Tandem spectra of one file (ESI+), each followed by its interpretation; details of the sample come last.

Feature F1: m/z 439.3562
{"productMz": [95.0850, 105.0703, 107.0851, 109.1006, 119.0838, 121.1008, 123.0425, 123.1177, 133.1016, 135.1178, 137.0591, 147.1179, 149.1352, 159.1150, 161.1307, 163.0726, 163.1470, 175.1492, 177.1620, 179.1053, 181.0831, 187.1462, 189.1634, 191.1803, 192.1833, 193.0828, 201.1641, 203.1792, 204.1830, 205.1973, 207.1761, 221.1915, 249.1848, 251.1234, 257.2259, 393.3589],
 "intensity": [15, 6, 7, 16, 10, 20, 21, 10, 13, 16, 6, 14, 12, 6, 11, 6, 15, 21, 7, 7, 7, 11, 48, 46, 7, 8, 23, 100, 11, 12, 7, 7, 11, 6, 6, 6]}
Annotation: Composition C30H47O2+; not identified further. Class: Prenol lipids. Confidence 1.00. RT 7.6 min.
Fragment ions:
  m/z 257.2259 C19H29+
  m/z 249.1848 C16H25O2+
  m/z 221.1915 C15H25O+
  m/z 203.1792 C15H23+
  m/z 201.1641 C15H21+
  m/z 191.1803 C14H23+
  m/z 189.1634 C14H21+
  m/z 175.1492 C13H19+
  m/z 147.1179 C11H15+
  m/z 137.0591 C8H9O2+
  m/z 135.1178 C10H15+
  m/z 133.1016 C10H13+
  m/z 123.1177 C9H15+
  m/z 121.1008 C9H13+
  m/z 109.1006 C8H13+
  m/z 107.0851 C8H11+
  m/z 105.0703 C8H9+
  m/z 95.0850 C7H11+

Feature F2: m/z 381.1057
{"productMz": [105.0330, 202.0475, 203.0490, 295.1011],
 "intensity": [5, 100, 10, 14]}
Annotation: Composition C18H18N2NaO6+; not identified further. Class: Benzene and substituted derivatives. Confidence 0.96. RT 1.8 min.
Fragment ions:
  m/z 202.0475 C9H9NNaO3+
  m/z 105.0330 C7H5O+

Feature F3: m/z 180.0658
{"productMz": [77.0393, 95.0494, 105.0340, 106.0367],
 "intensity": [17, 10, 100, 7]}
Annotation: Composition C9H10NO3+; not identified further. Class: Benzene and substituted derivatives. Confidence 1.00. RT 1.8 min.
Fragment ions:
  m/z 105.0340 C7H5O+ (loss of C2H5NO2)
  m/z 95.0494 C6H7O+ (loss of C3H3NO2)
  m/z 77.0393 C6H5+

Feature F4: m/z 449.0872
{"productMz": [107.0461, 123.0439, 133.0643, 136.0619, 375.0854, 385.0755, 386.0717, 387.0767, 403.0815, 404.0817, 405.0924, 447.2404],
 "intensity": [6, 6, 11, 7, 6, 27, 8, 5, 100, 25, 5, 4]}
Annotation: Formula C14H15ClF2N8O5 ([M+H]+), rings plus double bonds: 10. No structure assigned. RT 4.1 min.
Fragment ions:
  m/z 403.0815 C13H15ClFN7O5+•
  m/z 385.0755 C13H12ClF2N8O2+ (loss of CH2O2 + H2O)
  m/z 136.0619 C5H6N5+
  m/z 107.0461 C2H7N2O3+

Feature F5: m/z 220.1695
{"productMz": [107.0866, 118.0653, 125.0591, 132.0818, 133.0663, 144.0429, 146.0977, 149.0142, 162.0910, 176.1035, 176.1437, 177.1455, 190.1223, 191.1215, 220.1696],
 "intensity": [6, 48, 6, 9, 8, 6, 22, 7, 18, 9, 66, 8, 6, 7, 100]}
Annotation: Ion C14H22NO+, likely [M+H]+ of C14H21NO; structure open. Confidence 0.95. RT 3.5 min.
Structure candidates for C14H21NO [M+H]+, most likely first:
  4-(4-butylphenyl)morpholine, CCCCc1ccc(N2CCOCC2)cc1, p=14%
  4-[4-(2-methylpropyl)phenyl]morpholine, CC(C)Cc1ccc(N2CCOCC2)cc1, p=5%
  4-[3-(2-methylpropyl)phenyl]morpholine, CC(C)Cc1cccc(N2CCOCC2)c1, p=4%
  other, p=77%
Fragment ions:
  m/z 220.1696 precursor
  m/z 190.1223 C12H16NO+ (loss of C2H6)
  m/z 176.1437 C12H18N+ (loss of C2H4O)
  m/z 162.0910 C10H12NO+ (loss of C4H10)
  m/z 132.0818 C9H10N+ (loss of C5H12O)
  m/z 118.0653 C8H8N+
  m/z 107.0866 C8H11+

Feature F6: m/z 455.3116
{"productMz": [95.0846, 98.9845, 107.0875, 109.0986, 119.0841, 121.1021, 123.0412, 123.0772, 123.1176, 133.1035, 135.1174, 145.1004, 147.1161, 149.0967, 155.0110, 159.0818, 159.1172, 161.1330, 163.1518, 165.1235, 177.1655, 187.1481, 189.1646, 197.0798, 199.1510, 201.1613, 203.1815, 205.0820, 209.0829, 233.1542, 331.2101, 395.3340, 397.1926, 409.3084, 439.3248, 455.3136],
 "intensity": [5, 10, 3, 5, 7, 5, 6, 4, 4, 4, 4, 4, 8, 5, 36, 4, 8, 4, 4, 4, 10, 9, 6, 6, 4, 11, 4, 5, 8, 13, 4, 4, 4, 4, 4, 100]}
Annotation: Composition C27H44NaO4+; not identified further. This ion alone may not settle the call. Confidence 0.92. RT 6.4 min.
Fragment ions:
  m/z 455.3136 precursor
  m/z 409.3084 C26H42NaO2+ (loss of CH2O2)
  m/z 233.1542 C15H21O2+
  m/z 197.0798 C8H14NaO4+
  m/z 189.1646 C14H21+
  m/z 187.1481 C14H19+
  m/z 161.1330 C12H17+
  m/z 159.1172 C12H15+
  m/z 149.0967 C10H13O+
  m/z 147.1161 C11H15+
  m/z 135.1174 C10H15+
  m/z 123.1176 C9H15+
  m/z 121.1021 C9H13+

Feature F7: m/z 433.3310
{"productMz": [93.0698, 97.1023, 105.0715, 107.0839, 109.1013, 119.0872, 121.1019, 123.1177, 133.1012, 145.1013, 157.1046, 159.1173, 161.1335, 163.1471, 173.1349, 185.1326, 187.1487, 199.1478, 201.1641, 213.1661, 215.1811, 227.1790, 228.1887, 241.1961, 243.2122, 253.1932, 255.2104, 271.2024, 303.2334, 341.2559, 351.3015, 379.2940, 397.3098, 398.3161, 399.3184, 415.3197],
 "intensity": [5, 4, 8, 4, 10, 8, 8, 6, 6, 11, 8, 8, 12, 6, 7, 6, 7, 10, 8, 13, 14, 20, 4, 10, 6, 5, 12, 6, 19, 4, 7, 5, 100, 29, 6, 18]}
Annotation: Composition C27H45O4+; not identified further. Class: Steroids and steroid derivatives. Confidence 1.00. RT 6.4 min.
Fragment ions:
  m/z 415.3197 C27H43O3+ (loss of H2O)
  m/z 397.3098 C27H41O2+ (loss of 2 H2O)
  m/z 303.2334 C20H31O2+
  m/z 255.2104 C19H27+
  m/z 243.2122 C18H27+
  m/z 241.1961 C18H25+
  m/z 227.1790 C17H23+
  m/z 215.1811 C16H23+
  m/z 201.1641 C15H21+
  m/z 199.1478 C15H19+
  m/z 187.1487 C14H19+
  m/z 185.1326 C14H17+
  m/z 161.1335 C12H17+
  m/z 159.1173 C12H15+
  m/z 145.1013 C11H13+
  m/z 133.1012 C10H13+
  m/z 123.1177 C9H15+
  m/z 121.1019 C9H13+
  m/z 109.1013 C8H13+
  m/z 97.1023 C7H13+
  m/z 93.0698 C7H9+

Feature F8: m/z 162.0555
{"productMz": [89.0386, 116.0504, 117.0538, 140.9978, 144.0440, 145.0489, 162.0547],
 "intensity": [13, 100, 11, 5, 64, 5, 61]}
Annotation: Ion C9H8NO2+, likely [M+H]+ of C9H7NO2; structure open. Class: Quinolines and derivatives. Confidence 0.99. RT 2.8 min.
Fragment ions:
  m/z 162.0547 precursor
  m/z 144.0440 C9H6NO+ (loss of H2O)
  m/z 116.0504 C8H6N+ (loss of CH2O2)
  m/z 89.0386 C7H5+ (loss of C2H3NO2)

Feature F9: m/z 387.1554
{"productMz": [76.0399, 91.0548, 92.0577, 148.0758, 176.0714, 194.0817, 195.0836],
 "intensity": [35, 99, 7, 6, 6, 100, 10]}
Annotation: Composition C20H23N2O6+; not identified further. Class: Carboxylic acids and derivatives. Confidence 0.98. RT 2.5 min.
Fragment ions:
  m/z 194.0817 C10H12NO3+
  m/z 176.0714 C10H10NO2+
  m/z 148.0758 C9H10NO+
  m/z 91.0548 C7H7+
  m/z 76.0399 C2H6NO2+

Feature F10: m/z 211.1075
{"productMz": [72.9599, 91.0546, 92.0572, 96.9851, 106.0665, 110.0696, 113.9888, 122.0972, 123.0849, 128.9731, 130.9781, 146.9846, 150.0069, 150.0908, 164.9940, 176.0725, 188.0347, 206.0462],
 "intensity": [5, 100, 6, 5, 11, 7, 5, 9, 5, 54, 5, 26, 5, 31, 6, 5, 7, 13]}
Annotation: Composition C10H15N2O3+; not identified further. This ion alone may not settle the call. Confidence 0.95. RT 2.5 min.
Fragment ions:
  m/z 150.0908 C9H12NO+ (loss of CH3NO2)
  m/z 122.0972 C8H12N+ (loss of C2H3NO3)
  m/z 91.0546 C7H7+

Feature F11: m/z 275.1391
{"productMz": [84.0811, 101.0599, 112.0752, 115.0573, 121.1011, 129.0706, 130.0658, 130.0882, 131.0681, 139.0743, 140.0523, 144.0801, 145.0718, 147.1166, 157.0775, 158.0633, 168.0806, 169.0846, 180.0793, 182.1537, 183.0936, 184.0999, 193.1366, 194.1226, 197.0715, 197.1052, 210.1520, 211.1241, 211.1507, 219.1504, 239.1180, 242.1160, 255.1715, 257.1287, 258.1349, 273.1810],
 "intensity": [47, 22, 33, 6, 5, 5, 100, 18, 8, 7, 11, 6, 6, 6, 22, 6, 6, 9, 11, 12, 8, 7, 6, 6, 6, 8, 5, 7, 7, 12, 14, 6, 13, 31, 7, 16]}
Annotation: Ion C15H19N2O3+, likely [M+H]+ of C15H18N2O3; structure open. Confidence 0.97. RT 2.9 min.
Structure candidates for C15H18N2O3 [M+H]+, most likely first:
  O=C(O)CCCCNCC(=O)c1c[nH]c2ccccc12 (in silico), p=11%
  other, p=89%
Fragment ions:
  m/z 257.1287 C15H17N2O2+ (loss of H2O)
  m/z 239.1180 C15H15N2O+ (loss of 2 H2O)
  m/z 219.1504 C13H19N2O+ (loss of C2O2)
  m/z 211.1241 C14H15N2+ (loss of CH2O2 + H2O)
  m/z 197.0715 C12H9N2O+ (loss of C3H10O2)
  m/z 180.0793 C10H12O3+•
  m/z 168.0806 C12H10N+
  m/z 147.1166 C11H15+
  m/z 144.0801 C10H10N+
  m/z 130.0658 C9H8N+
  m/z 129.0706 C10H9+
  m/z 121.1011 C9H13+
  m/z 112.0752 C6H10NO+
  m/z 101.0599 C5H9O2+
  m/z 84.0811 C5H10N+

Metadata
Species: Ceratotherium simum simum
Acquired on: maXis
Preparation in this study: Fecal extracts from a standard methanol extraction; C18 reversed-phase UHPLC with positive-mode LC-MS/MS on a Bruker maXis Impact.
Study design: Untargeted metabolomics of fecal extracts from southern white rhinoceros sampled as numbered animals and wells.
Sample metadata: extract: methanol; method: C18 RP-UHPLC, positive mode, Bruker maXis Impact; material: feces
Dataset: SD Zoo - TheWilds - Maxis
Keywords: Rhino, fecal
